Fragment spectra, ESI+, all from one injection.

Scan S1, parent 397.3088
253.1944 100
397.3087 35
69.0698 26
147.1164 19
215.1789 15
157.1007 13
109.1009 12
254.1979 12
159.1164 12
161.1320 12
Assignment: Main product ions: 253.1944 C19H25+, 69.0698 C5H9+. Ion formula C27H41O2+; adduct and structure open. Retention 367 s.

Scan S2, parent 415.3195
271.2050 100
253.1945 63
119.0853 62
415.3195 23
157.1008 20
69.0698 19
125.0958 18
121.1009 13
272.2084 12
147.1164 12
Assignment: [M+H]+ of C27H42O3. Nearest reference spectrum diosgenin, C12CCC3(C)C(CC4OC5(CCC(C)CO5)C(C)C43)C1CC=C1CC(O)CCC12C; the fit is partial, so an isomer is as likely. Retention 367 s.

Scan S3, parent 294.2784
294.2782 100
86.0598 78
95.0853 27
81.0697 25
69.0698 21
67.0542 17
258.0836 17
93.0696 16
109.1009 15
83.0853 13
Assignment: Ion formula C19H36NO+; adduct and structure open. Retention 368 s.

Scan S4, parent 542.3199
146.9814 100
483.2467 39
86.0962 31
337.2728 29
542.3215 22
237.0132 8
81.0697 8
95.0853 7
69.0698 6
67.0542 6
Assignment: Ion C26H50NNaO7P+, likely [M+Na]+ of C26H50NO7P; structure open. Retention 370 s.

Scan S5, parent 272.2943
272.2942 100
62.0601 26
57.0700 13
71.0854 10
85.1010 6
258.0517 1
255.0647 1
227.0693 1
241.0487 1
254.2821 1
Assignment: Main product ions: 71.0854 C5H11+, 62.0601 C2H8NO+, 57.0700 C4H9+. Ion C17H38NO+, likely [M+H]+ of C17H37NO; structure open. Retention 370 s.
Ranked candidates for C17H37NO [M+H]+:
CCCCCCCCCCCCCC(C)NCCO (in silico) (0.12)
2-pentadecoxyethanamine, CCCCCCCCCCCCCCCOCCN (0.10)
not listed (0.78)

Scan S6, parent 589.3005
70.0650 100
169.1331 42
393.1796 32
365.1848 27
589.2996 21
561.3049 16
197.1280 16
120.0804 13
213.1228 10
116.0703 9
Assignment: Ion C33H41N4O6+, likely [M+H]+ of C33H40N4O6; structure open. Retention 371 s.
Ranked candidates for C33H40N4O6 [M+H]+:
CC(C)C1NC(=O)C2CCCN2C(=O)C(Cc2ccccc2)NC(=O)C(Cc2ccccc2)OC(=O)C2CCCN2C1=O (in silico) (0.21)
not listed (0.79)

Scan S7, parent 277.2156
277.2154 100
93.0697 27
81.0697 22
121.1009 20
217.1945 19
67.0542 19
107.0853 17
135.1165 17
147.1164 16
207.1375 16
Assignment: Ion formula C18H29O2+; adduct and structure open. Retention 372 s.

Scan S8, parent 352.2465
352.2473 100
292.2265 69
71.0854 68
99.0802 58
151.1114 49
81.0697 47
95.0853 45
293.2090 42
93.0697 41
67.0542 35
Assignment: Fragments: 292.2265 C18H30NO2+, 71.0854 C5H11+. Ion formula C20H34NO4+; adduct and structure open. Retention 374 s.

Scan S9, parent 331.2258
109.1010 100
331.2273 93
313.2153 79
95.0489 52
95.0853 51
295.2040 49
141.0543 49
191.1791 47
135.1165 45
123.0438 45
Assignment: Peaks explained: 313.2153 C21H29O2+, 295.2040 C21H27O+, 141.0543 C7H9O3+, 109.1010 C8H13+, 95.0853 C7H11+, 95.0489 C6H7O+. Ion formula C21H31O3+; adduct and structure open. Retention 375 s.

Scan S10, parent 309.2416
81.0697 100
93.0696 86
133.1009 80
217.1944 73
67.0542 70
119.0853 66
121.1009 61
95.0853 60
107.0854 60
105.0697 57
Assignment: Main product ions: 93.0696 C7H9+, 81.0697 C6H9+. Ion formula C19H33O3+; adduct and structure open. Retention 376 s.

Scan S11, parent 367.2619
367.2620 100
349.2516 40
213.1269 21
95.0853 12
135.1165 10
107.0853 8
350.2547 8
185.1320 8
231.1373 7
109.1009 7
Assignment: Ion formula C25H35O2+; adduct and structure open. Retention 376 s.

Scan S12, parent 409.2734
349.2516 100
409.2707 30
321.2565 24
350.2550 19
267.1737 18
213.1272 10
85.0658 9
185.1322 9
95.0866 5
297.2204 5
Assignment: Peaks explained: 349.2516 C25H33O+, 321.2565 C24H33+, 267.1737 C19H23O+, 213.1272 C15H17O+. Ion formula C27H37O3+; adduct and structure open. Retention 377 s.

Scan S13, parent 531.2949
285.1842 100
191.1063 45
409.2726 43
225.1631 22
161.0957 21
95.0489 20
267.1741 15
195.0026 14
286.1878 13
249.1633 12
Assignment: Ion formula C30H43O8+; adduct and structure open. Retention 378 s.

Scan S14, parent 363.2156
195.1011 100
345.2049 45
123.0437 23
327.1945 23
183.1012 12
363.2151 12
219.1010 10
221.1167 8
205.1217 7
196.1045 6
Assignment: Ion C21H31O5+, likely [M+H]+ of C21H30O5; structure open. Retention 379 s.

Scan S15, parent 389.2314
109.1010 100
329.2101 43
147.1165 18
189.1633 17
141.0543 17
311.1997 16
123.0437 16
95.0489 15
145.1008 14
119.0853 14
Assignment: Fragments: 329.2101 C21H29O3+, 189.1633 C14H21+, 147.1165 C11H15+, 109.1010 C8H13+. Ion formula C23H33O5+; adduct and structure open. Retention 381 s.

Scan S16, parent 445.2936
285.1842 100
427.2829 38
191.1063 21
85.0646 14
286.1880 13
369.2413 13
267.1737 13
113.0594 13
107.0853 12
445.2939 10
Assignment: Ion formula C27H41O5+; adduct and structure open. Likely class: Steroids and steroid derivatives. Retention 381 s.

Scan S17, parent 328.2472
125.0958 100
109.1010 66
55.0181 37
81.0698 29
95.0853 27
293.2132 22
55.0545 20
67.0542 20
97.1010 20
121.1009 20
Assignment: Main product ions: 125.0958 C8H13O+, 109.1010 C8H13+. Ion C18H34NO4+, likely [M+NH4]+ of C18H30O4; structure open. Likely class: Fatty Acyls. Retention 384 s.

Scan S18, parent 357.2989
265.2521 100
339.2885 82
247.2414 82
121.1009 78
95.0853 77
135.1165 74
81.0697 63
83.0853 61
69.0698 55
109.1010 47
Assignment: Assigned ions: 339.2885 C21H39O3+, 265.2521 C18H33O+, 247.2414 C18H31+, 135.1165 C10H15+, 121.1009 C9H13+, 95.0853 C7H11+. Ion formula C21H41O4+; adduct and structure open. Retention 384 s.

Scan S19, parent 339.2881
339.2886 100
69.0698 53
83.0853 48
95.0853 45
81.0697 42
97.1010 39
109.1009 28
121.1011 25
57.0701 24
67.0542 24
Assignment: Peaks explained: 109.1009 C8H13+, 97.1010 C7H13+, 95.0853 C7H11+, 83.0853 C6H11+, 81.0697 C6H9+, 69.0698 C5H9+. Ion formula C21H39O3+; adduct and structure open. Retention 384 s.

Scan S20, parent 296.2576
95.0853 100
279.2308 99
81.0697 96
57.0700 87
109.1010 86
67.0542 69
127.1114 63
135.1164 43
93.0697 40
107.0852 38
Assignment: Ion formula C18H34NO2+; adduct and structure open. Retention 385 s.

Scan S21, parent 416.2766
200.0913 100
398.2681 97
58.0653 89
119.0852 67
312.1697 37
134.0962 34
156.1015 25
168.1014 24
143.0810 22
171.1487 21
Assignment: Fragment formulas: 398.2681 C25H36NO3+, 200.0913 C9H14NO4+, 156.1015 C8H14NO2+, 134.0962 C9H12N+, 119.0852 C9H11+, 58.0653 C3H8N+. Ion C25H38NO4+, likely [M+H]+ of C25H37NO4; structure open. Retention 388 s.
Ranked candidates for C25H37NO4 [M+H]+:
CC1CC(C)C2C(C=CC(C3(C)OC3C)C2C(=O)C2=C(O)C(C(C)C)N(C)C2=O)C1 (0.27)
not listed (0.73)

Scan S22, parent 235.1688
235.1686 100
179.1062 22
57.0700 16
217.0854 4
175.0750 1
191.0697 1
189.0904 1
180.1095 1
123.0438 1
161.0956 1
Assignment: Ion C15H23O2+, likely [M+H]+ of C15H22O2; structure open. Retention 389 s.
Ranked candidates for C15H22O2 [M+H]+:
3,5-Ditert-butyl-4-hydroxybenzaldehyde, CC(C)(C)c1cc(C=O)cc(C(C)(C)C)c1O (0.38)
3,5-Di-tert-butylsalicylaldehyde, CC(C)(C)c1cc(C=O)c(O)c(C(C)(C)C)c1 (0.19)
3,5-Di-tert-butylbenzoic acid, CC(C)(C)c1cc(C(=O)O)cc(C(C)(C)C)c1 (0.04)
not listed (0.39)

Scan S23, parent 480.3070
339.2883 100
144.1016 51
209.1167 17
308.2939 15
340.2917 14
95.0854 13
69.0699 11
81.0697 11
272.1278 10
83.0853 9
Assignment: Level 3: LPE 18:1 | C23H46NO7P | [M+H]+. Retention 389 s.

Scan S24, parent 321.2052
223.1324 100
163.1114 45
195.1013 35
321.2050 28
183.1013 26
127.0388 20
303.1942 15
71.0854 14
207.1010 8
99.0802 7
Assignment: Peaks explained: 223.1324 C13H19O3+, 195.1013 C11H15O3+, 183.1013 C10H15O3+, 163.1114 C11H15O+. Ion formula C19H29O4+; adduct and structure open. Retention 390 s.

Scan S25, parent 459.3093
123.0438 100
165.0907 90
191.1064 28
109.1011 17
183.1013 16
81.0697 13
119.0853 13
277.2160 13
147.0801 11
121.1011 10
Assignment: Ion formula C28H43O5+; adduct and structure open. Retention 390 s.

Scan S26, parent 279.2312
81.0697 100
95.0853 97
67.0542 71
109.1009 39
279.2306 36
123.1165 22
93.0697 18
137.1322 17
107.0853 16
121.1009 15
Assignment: Fragments: 109.1009 C8H13+, 95.0853 C7H11+, 81.0697 C6H9+, 67.0542 C5H7+. Ion formula C18H31O2+; adduct and structure open. Retention 390 s.

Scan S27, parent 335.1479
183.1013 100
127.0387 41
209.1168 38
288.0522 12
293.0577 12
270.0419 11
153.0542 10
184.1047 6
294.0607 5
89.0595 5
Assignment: Fragments: 209.1168 C12H17O3+, 183.1013 C10H15O3+, 153.0542 C8H9O3+, 127.0387 C6H7O3+, 89.0595 C4H9O2+. Ion C18H23O6+, likely [M+H]+ of C18H22O6; structure open. Retention 391 s.

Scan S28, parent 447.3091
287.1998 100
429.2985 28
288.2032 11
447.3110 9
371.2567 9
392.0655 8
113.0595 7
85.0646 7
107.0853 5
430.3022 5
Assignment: Ion formula C27H43O5+; adduct and structure open. Retention 392 s.

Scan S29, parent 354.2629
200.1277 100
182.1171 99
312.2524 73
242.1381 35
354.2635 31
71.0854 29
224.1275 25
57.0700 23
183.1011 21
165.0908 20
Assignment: Ion formula C20H36NO4+; adduct and structure open. Retention 394 s.

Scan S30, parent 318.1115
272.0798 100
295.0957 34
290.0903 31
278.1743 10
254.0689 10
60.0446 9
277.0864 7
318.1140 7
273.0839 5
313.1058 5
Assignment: No annotation. Retention 395 s.

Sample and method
Organism or sample type: Alternaria
Instrument: Q Exactive
Study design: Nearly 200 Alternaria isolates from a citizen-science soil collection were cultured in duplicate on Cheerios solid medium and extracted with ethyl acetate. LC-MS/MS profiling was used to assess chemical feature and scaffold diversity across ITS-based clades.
Extract: ethyl acetate
Material: fungal culture extract
Time: 3 weeks
Method: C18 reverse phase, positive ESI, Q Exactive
Title: Chemical and Genetic Fungal Diversity
